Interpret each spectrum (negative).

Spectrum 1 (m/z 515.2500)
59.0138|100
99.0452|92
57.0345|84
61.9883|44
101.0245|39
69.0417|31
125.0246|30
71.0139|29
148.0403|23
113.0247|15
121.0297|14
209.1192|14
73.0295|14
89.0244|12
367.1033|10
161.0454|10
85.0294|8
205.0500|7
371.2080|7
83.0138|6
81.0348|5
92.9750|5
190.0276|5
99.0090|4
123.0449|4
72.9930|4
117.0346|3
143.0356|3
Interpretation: Ion formula C25H39O11-; adduct and structure open. Likely class: Saccharolipids. Energy setting: 27.5.
Annotated peaks: 57.0345 C3H5O- | 59.0138 C2H3O2- | 71.0139 C3H3O2- | 73.0295 C3H5O2- | 81.0348 C5H5O- | 83.0138 C4H3O2- | 85.0294 C4H5O2- | 89.0244 C3H5O3- | 99.0090 C4H3O3- | 99.0452 C5H7O2- | 101.0245 C4H5O3- | 113.0247 C5H5O3- | 121.0297 C7H5O2- | 125.0246 C6H5O3- | 161.0454 C6H9O5- | 209.1192 C12H17O3- | 371.2080 C19H31O7-

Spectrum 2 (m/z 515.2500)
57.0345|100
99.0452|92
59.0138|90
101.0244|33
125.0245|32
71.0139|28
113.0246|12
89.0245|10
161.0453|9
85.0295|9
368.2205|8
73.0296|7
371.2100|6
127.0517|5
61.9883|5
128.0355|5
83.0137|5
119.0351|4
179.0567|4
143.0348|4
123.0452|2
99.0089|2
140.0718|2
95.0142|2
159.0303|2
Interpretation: C25H39O11-; most likely C25H40O11 as [M-H]-. No structure assigned. Likely class: Saccharolipids. Energy setting: 27.5.
Annotated peaks: 57.0345 C3H5O- | 59.0138 C2H3O2- | 71.0139 C3H3O2- | 73.0296 C3H5O2- | 83.0137 C4H3O2- | 85.0295 C4H5O2- | 89.0245 C3H5O3- | 99.0452 C5H7O2- | 101.0244 C4H5O3- | 113.0246 C5H5O3- | 119.0351 C4H7O4- | 125.0245 C6H5O3- | 161.0453 C6H9O5- | 179.0567 C6H11O6-

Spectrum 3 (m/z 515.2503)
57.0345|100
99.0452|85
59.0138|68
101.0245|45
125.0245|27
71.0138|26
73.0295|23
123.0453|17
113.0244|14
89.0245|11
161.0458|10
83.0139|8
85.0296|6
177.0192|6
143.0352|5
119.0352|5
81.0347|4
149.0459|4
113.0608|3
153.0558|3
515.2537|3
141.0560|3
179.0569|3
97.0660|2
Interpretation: C25H39O11-; most likely C25H40O11 as [M-H]-. No structure assigned. Likely class: Saccharolipids. Energy setting: 27.5.
Annotated peaks: 57.0345 C3H5O- | 59.0138 C2H3O2- | 71.0138 C3H3O2- | 73.0295 C3H5O2- | 81.0347 C5H5O- | 83.0139 C4H3O2- | 85.0296 C4H5O2- | 89.0245 C3H5O3- | 99.0452 C5H7O2- | 101.0245 C4H5O3- | 113.0244 C5H5O3- | 119.0352 C4H7O4- | 123.0453 C7H7O2- | 125.0245 C6H5O3- | 143.0352 C6H7O4- | 161.0458 C6H9O5- | 177.0192 C9H5O4- | 515.2537 precursor

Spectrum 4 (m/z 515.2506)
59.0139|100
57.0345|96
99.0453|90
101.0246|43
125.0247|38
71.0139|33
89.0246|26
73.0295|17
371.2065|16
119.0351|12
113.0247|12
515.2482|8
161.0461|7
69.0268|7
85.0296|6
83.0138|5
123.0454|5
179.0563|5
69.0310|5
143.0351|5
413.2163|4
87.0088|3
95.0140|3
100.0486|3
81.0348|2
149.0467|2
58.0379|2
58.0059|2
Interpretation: C25H39O11-; most likely C25H40O11 as [M-H]-. No structure assigned. Likely class: Saccharolipids. Energy setting: 27.5.
Annotated peaks: 57.0345 C3H5O- | 59.0139 C2H3O2- | 71.0139 C3H3O2- | 73.0295 C3H5O2- | 83.0138 C4H3O2- | 85.0296 C4H5O2- | 89.0246 C3H5O3- | 99.0453 C5H7O2- | 101.0246 C4H5O3- | 113.0247 C5H5O3- | 119.0351 C4H7O4- | 123.0454 C7H7O2- | 125.0247 C6H5O3- | 143.0351 C6H7O4- | 161.0461 C6H9O5- | 179.0563 C6H11O6- | 515.2482 precursor

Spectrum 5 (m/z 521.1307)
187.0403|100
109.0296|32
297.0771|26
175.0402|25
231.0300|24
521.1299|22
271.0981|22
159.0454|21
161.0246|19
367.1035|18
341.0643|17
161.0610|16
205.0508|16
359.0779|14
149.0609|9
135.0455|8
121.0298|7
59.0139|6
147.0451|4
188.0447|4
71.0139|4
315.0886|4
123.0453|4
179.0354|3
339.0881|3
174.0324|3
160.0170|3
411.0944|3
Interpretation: C24H25O13-; most likely C24H26O13 as [M-H]-. No structure assigned. Energy setting: 27.5.
Annotated peaks: 59.0139 C2H3O2- | 109.0296 C6H5O2- | 121.0298 C7H5O2- | 135.0455 C8H7O2- | 147.0451 C9H7O2- | 149.0609 C9H9O2- | 159.0454 C10H7O2- | 161.0246 C9H5O3- | 161.0610 C10H9O2- | 175.0402 C10H7O3- | 187.0403 C11H7O3- | 205.0508 C11H9O4- | 231.0300 C12H7O5- | 271.0981 C16H15O4- | 297.0771 C17H13O5- | 359.0779 C18H15O8- | 367.1035 C17H19O9- | 521.1299 precursor

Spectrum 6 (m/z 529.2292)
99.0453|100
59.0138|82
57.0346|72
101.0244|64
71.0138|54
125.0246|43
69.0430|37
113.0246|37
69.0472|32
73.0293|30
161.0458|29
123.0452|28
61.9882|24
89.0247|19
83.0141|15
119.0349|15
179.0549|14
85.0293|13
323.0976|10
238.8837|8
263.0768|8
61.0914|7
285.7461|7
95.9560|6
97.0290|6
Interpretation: Ion formula C25H37O12-; adduct and structure open. Energy setting: 27.5.
Annotated peaks: 57.0346 C3H5O- | 59.0138 C2H3O2- | 71.0138 C3H3O2- | 73.0293 C3H5O2- | 83.0141 C4H3O2- | 85.0293 C4H5O2- | 89.0247 C3H5O3- | 97.0290 C5H5O2- | 99.0453 C5H7O2- | 101.0244 C4H5O3- | 113.0246 C5H5O3- | 119.0349 C4H7O4- | 123.0452 C7H7O2- | 125.0246 C6H5O3- | 161.0458 C6H9O5-

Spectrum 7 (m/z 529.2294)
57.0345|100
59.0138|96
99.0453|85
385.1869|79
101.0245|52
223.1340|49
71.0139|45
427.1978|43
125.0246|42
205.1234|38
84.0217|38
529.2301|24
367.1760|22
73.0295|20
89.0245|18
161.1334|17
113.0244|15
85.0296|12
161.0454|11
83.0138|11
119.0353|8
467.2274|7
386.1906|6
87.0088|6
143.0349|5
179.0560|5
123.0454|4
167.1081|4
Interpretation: Ion formula C25H37O12-; adduct and structure open. Energy setting: 27.5.
Annotated peaks: 57.0345 C3H5O- | 59.0138 C2H3O2- | 71.0139 C3H3O2- | 73.0295 C3H5O2- | 83.0138 C4H3O2- | 85.0296 C4H5O2- | 87.0088 C3H3O3- | 89.0245 C3H5O3- | 99.0453 C5H7O2- | 101.0245 C4H5O3- | 113.0244 C5H5O3- | 119.0353 C4H7O4- | 125.0246 C6H5O3- | 143.0349 C6H7O4- | 161.0454 C6H9O5- | 161.1334 C12H17- | 179.0560 C6H11O6- | 205.1234 C13H17O2- | 223.1340 C13H19O3- | 367.1760 C19H27O7- | 385.1869 C19H29O8- | 427.1978 C21H31O9- | 529.2301 precursor

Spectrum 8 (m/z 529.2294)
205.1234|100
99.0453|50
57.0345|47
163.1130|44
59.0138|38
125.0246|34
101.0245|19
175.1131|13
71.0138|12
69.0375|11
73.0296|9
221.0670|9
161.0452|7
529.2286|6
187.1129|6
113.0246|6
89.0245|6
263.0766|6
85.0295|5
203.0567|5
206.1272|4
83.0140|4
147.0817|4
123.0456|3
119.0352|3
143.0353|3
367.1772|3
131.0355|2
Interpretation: Ion formula C25H37O12-; adduct and structure open. Energy setting: 27.5.
Annotated peaks: 57.0345 C3H5O- | 59.0138 C2H3O2- | 71.0138 C3H3O2- | 73.0296 C3H5O2- | 85.0295 C4H5O2- | 89.0245 C3H5O3- | 99.0453 C5H7O2- | 101.0245 C4H5O3- | 113.0246 C5H5O3- | 125.0246 C6H5O3- | 161.0452 C6H9O5- | 163.1130 C11H15O- | 175.1131 C12H15O- | 187.1129 C13H15O- | 203.0567 C8H11O6- | 205.1234 C13H17O2- | 221.0670 C8H13O7- | 529.2286 precursor

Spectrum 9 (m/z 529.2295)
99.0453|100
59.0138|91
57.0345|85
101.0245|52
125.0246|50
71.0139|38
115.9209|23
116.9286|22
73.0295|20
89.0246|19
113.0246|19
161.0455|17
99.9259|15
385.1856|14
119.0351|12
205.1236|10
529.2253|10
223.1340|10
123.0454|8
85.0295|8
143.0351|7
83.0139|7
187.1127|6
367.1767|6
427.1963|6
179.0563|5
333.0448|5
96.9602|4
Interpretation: Ion formula C25H37O12-; adduct and structure open. Energy setting: 27.5.
Annotated peaks: 57.0345 C3H5O- | 59.0138 C2H3O2- | 71.0139 C3H3O2- | 73.0295 C3H5O2- | 83.0139 C4H3O2- | 85.0295 C4H5O2- | 89.0246 C3H5O3- | 99.0453 C5H7O2- | 101.0245 C4H5O3- | 113.0246 C5H5O3- | 119.0351 C4H7O4- | 123.0454 C7H7O2- | 125.0246 C6H5O3- | 143.0351 C6H7O4- | 161.0455 C6H9O5- | 179.0563 C6H11O6- | 187.1127 C13H15O- | 205.1236 C13H17O2- | 223.1340 C13H19O3- | 367.1767 C19H27O7- | 529.2253 precursor

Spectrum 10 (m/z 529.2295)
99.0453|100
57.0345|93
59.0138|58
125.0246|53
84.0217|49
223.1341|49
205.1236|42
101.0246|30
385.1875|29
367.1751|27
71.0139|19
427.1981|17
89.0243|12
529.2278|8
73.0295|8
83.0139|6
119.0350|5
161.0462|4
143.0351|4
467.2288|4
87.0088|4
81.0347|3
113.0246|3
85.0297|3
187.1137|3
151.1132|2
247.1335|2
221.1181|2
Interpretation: Ion formula C25H37O12-; adduct and structure open. Energy setting: 27.5.
Annotated peaks: 57.0345 C3H5O- | 59.0138 C2H3O2- | 71.0139 C3H3O2- | 73.0295 C3H5O2- | 83.0139 C4H3O2- | 89.0243 C3H5O3- | 99.0453 C5H7O2- | 101.0246 C4H5O3- | 119.0350 C4H7O4- | 125.0246 C6H5O3- | 143.0351 C6H7O4- | 161.0462 C6H9O5- | 205.1236 C13H17O2- | 223.1341 C13H19O3- | 385.1875 C19H29O8- | 427.1981 C21H31O9- | 529.2278 precursor

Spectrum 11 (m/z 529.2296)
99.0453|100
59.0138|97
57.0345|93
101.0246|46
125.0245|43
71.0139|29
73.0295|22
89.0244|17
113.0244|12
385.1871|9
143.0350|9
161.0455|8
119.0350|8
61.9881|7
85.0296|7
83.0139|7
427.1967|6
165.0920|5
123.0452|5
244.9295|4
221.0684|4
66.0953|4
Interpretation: Ion formula C25H37O12-; adduct and structure open. Energy setting: 27.5.
Annotated peaks: 57.0345 C3H5O- | 59.0138 C2H3O2- | 71.0139 C3H3O2- | 73.0295 C3H5O2- | 83.0139 C4H3O2- | 85.0296 C4H5O2- | 89.0244 C3H5O3- | 99.0453 C5H7O2- | 101.0246 C4H5O3- | 113.0244 C5H5O3- | 119.0350 C4H7O4- | 123.0452 C7H7O2- | 125.0245 C6H5O3- | 143.0350 C6H7O4- | 161.0455 C6H9O5- | 165.0920 C10H13O2- | 385.1871 C19H29O8-

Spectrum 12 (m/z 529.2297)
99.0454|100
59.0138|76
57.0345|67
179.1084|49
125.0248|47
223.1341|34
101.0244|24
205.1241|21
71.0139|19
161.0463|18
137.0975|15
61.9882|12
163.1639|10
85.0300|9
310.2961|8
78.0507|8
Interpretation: Ion formula C25H37O12-; adduct and structure open. Energy setting: 27.5.
Annotated peaks: 57.0345 C3H5O- | 59.0138 C2H3O2- | 71.0139 C3H3O2- | 85.0300 C4H5O2- | 99.0454 C5H7O2- | 101.0244 C4H5O3- | 125.0248 C6H5O3- | 137.0975 C9H13O- | 161.0463 C6H9O5- | 179.1084 C11H15O2- | 205.1241 C13H17O2- | 223.1341 C13H19O3-

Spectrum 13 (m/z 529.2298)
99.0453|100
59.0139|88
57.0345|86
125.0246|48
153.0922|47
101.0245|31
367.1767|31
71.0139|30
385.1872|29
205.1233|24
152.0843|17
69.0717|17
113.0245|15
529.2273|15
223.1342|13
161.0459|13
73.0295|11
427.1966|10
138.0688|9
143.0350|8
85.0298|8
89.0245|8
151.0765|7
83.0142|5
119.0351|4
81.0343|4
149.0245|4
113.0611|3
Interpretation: Ion formula C25H37O12-; adduct and structure open. Energy setting: 27.5.
Annotated peaks: 57.0345 C3H5O- | 59.0139 C2H3O2- | 69.0717 C5H9- | 71.0139 C3H3O2- | 73.0295 C3H5O2- | 83.0142 C4H3O2- | 85.0298 C4H5O2- | 89.0245 C3H5O3- | 99.0453 C5H7O2- | 101.0245 C4H5O3- | 113.0245 C5H5O3- | 119.0351 C4H7O4- | 125.0246 C6H5O3- | 143.0350 C6H7O4- | 151.0765 C9H11O2- | 152.0843 C9H12O2-• | 153.0922 C9H13O2- | 161.0459 C6H9O5- | 205.1233 C13H17O2- | 223.1342 C13H19O3- | 367.1767 C19H27O7- | 385.1872 C19H29O8- | 529.2273 precursor

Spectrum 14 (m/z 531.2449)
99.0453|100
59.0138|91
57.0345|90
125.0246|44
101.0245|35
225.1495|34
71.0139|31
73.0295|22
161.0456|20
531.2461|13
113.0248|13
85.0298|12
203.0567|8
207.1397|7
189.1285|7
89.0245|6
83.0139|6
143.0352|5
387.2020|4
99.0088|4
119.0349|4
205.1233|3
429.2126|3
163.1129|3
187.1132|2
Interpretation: Ion formula C25H39O12-; adduct and structure open. Likely class: Saccharolipids. Energy setting: 27.5.
Annotated peaks: 57.0345 C3H5O- | 59.0138 C2H3O2- | 71.0139 C3H3O2- | 73.0295 C3H5O2- | 83.0139 C4H3O2- | 85.0298 C4H5O2- | 89.0245 C3H5O3- | 99.0453 C5H7O2- | 101.0245 C4H5O3- | 113.0248 C5H5O3- | 125.0246 C6H5O3- | 143.0352 C6H7O4- | 161.0456 C6H9O5- | 189.1285 C13H17O- | 203.0567 C8H11O6- | 207.1397 C13H19O2- | 225.1495 C13H21O3- | 531.2461 precursor

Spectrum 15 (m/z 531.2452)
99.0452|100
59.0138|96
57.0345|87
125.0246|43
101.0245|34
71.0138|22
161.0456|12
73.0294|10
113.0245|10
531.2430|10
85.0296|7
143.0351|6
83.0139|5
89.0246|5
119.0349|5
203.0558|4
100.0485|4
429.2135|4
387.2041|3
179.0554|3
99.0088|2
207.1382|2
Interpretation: Ion formula C25H39O12-; adduct and structure open. Likely class: Saccharolipids. Energy setting: 27.5.
Annotated peaks: 57.0345 C3H5O- | 59.0138 C2H3O2- | 71.0138 C3H3O2- | 73.0294 C3H5O2- | 83.0139 C4H3O2- | 85.0296 C4H5O2- | 89.0246 C3H5O3- | 99.0452 C5H7O2- | 101.0245 C4H5O3- | 113.0245 C5H5O3- | 119.0349 C4H7O4- | 125.0246 C6H5O3- | 143.0351 C6H7O4- | 161.0456 C6H9O5- | 203.0558 C8H11O6- | 531.2430 precursor

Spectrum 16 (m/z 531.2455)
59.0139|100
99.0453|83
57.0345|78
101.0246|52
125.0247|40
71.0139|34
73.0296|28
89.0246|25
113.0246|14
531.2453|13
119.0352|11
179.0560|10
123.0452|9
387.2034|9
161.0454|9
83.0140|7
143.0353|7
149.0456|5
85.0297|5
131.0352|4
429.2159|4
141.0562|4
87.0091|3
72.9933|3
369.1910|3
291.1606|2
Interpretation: Ion formula C25H39O12-; adduct and structure open. Likely class: Saccharolipids. Energy setting: 27.5.
Annotated peaks: 57.0345 C3H5O- | 59.0139 C2H3O2- | 71.0139 C3H3O2- | 73.0296 C3H5O2- | 83.0140 C4H3O2- | 85.0297 C4H5O2- | 89.0246 C3H5O3- | 99.0453 C5H7O2- | 101.0246 C4H5O3- | 113.0246 C5H5O3- | 119.0352 C4H7O4- | 123.0452 C7H7O2- | 125.0247 C6H5O3- | 131.0352 C5H7O4- | 143.0353 C6H7O4- | 149.0456 C5H9O5- | 161.0454 C6H9O5- | 179.0560 C6H11O6- | 387.2034 C19H31O8- | 531.2453 precursor

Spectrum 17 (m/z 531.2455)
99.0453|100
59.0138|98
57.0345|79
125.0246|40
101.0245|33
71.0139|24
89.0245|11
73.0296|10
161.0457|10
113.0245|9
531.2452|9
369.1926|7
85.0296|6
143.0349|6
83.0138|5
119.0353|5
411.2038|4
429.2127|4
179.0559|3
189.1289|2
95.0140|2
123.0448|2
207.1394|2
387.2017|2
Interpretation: Ion formula C25H39O12-; adduct and structure open. Likely class: Saccharolipids. Energy setting: 27.5.
Annotated peaks: 57.0345 C3H5O- | 59.0138 C2H3O2- | 71.0139 C3H3O2- | 73.0296 C3H5O2- | 83.0138 C4H3O2- | 85.0296 C4H5O2- | 89.0245 C3H5O3- | 99.0453 C5H7O2- | 101.0245 C4H5O3- | 113.0245 C5H5O3- | 119.0353 C4H7O4- | 125.0246 C6H5O3- | 143.0349 C6H7O4- | 161.0457 C6H9O5- | 369.1926 C19H29O7- | 531.2452 precursor

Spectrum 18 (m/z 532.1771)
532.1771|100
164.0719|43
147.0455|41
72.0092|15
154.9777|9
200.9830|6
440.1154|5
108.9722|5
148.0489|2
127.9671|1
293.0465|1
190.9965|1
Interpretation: Unassigned. Energy setting: 27.5.

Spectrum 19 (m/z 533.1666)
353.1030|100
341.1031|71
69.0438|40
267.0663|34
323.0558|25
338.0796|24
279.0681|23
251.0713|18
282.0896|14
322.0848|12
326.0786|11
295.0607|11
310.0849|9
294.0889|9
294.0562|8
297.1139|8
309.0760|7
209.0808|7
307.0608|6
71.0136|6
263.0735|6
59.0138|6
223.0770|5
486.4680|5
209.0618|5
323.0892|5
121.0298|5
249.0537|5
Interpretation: C26H29O12-; most likely C26H30O12 as [M-H]-. No structure assigned. Likely class: 2-arylbenzofuran flavonoids. Energy setting: 27.5.
Annotated peaks: 59.0138 C2H3O2- | 71.0136 C3H3O2- | 121.0298 C7H5O2- | 209.0618 C14H9O2- | 223.0770 C15H11O2- | 251.0713 C16H11O3- | 267.0663 C16H11O4- | 282.0896 C17H14O4-• | 297.1139 C18H17O4- | 322.0848 C19H14O5-• | 323.0558 C18H11O6- | 338.0796 C19H14O6-• | 341.1031 C19H17O6- | 353.1030 C20H17O6-
Ranked candidates for C26H30O12 [M-H]-: 13% COc1cc(C2Oc3c(OC)cc(C=CC(=O)OC4OC(CO)C(O)C(O)C4O)cc3C2CO)ccc1O (in silico) | 87% something else

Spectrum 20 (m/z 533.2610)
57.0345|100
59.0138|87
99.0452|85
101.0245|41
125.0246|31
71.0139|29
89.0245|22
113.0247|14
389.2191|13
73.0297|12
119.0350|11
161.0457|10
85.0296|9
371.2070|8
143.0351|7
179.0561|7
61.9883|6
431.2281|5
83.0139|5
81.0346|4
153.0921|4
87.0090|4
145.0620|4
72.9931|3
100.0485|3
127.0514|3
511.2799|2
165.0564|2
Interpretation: C25H41O12-; most likely C25H42O12 as [M-H]-. No structure assigned. Energy setting: 27.5.
Annotated peaks: 57.0345 C3H5O- | 59.0138 C2H3O2- | 71.0139 C3H3O2- | 73.0297 C3H5O2- | 81.0346 C5H5O- | 83.0139 C4H3O2- | 85.0296 C4H5O2- | 89.0245 C3H5O3- | 99.0452 C5H7O2- | 101.0245 C4H5O3- | 113.0247 C5H5O3- | 119.0350 C4H7O4- | 125.0246 C6H5O3- | 143.0351 C6H7O4- | 161.0457 C6H9O5- | 179.0561 C6H11O6- | 389.2191 C19H33O8-

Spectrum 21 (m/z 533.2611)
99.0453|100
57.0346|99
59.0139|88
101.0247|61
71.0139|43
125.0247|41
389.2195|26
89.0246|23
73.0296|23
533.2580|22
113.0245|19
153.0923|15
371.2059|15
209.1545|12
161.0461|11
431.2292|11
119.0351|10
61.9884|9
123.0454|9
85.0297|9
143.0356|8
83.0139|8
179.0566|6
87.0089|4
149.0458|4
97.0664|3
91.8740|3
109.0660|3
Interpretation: C25H41O12-; most likely C25H42O12 as [M-H]-. No structure assigned. Energy setting: 27.5.
Annotated peaks: 57.0346 C3H5O- | 59.0139 C2H3O2- | 71.0139 C3H3O2- | 73.0296 C3H5O2- | 83.0139 C4H3O2- | 85.0297 C4H5O2- | 87.0089 C3H3O3- | 89.0246 C3H5O3- | 99.0453 C5H7O2- | 101.0247 C4H5O3- | 113.0245 C5H5O3- | 119.0351 C4H7O4- | 123.0454 C7H7O2- | 125.0247 C6H5O3- | 143.0356 C6H7O4- | 153.0923 C9H13O2- | 161.0461 C6H9O5- | 179.0566 C6H11O6- | 209.1545 C13H21O2- | 389.2195 C19H33O8- | 431.2292 C21H35O9- | 533.2580 precursor

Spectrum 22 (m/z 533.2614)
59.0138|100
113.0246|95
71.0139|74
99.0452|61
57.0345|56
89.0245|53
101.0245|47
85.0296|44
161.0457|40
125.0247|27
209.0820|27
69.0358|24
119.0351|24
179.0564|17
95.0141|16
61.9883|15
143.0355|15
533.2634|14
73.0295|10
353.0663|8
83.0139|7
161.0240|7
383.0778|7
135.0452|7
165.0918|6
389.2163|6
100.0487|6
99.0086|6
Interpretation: Ion formula C25H41O12-; adduct and structure open. Energy setting: 27.5.
Annotated peaks: 57.0345 C3H5O- | 59.0138 C2H3O2- | 71.0139 C3H3O2- | 73.0295 C3H5O2- | 83.0139 C4H3O2- | 85.0296 C4H5O2- | 89.0245 C3H5O3- | 95.0141 C5H3O2- | 99.0086 C4H3O3- | 99.0452 C5H7O2- | 101.0245 C4H5O3- | 113.0246 C5H5O3- | 119.0351 C4H7O4- | 125.0247 C6H5O3- | 135.0452 C8H7O2- | 143.0355 C6H7O4- | 161.0240 C9H5O3- | 161.0457 C6H9O5- | 165.0918 C10H13O2- | 179.0564 C6H11O6- | 209.0820 C11H13O4- | 533.2634 precursor
